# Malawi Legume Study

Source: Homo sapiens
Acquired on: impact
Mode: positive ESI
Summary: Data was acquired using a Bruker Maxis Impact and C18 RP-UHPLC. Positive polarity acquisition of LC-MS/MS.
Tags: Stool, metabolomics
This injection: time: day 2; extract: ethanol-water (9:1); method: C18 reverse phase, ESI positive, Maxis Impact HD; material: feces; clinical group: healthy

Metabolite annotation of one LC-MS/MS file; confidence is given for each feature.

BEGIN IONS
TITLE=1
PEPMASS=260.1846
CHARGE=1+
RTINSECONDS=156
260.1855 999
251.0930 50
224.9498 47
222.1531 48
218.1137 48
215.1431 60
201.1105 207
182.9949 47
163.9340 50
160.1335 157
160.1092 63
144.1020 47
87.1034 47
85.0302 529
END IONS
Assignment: Composition C13H26NO4+; not identified further. Confidence 0.96.

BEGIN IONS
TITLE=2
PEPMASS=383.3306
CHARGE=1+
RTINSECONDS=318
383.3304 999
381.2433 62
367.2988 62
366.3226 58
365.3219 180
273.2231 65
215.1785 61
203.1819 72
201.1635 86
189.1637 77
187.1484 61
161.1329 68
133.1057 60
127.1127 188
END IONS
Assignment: Composition C27H43O+; not identified further. Likely class: Steroids and steroid derivatives. Confidence 0.94.
Ranked candidates: CC(C)C(=O)CCC(C)C1CCC2C3=CC=C4CCCCC4(C)C3CCC21C as [M+H]+: 30%; 24-oxocholesterol (LMST01010133), CC(C)C(=O)CCC(C)C1CCC2C3CC=C4CC(O)CCC4(C)C3CCC12C as [M+H-H2O]+: 5%; CCCC(=O)CCC(C)C1CCC2C3CC=C4CC(O)CCC4(C)C3CCC12C as [M+H-H2O]+: 3%; CC(C)C(=O)CCC(C)C1CCC2C3C(O)CC4CC(O)CCC4(C)C3CCC12C as [M+H-2H2O]+ (in silico): 3%; other: 59%

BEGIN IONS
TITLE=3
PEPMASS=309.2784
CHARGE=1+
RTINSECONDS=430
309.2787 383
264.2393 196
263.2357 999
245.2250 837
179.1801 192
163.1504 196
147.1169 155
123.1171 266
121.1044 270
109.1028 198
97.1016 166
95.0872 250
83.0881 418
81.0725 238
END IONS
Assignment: Composition C20H37O2+; not identified further. Likely class: Fatty Acyls. Confidence 1.00.

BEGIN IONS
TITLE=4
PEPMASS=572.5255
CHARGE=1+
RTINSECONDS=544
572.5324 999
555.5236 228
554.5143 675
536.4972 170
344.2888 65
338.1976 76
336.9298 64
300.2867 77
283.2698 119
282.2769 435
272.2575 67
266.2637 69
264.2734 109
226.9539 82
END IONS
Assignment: Composition C34H70NO5+; not identified further. Likely class: Sphingolipids. Confidence 0.93.
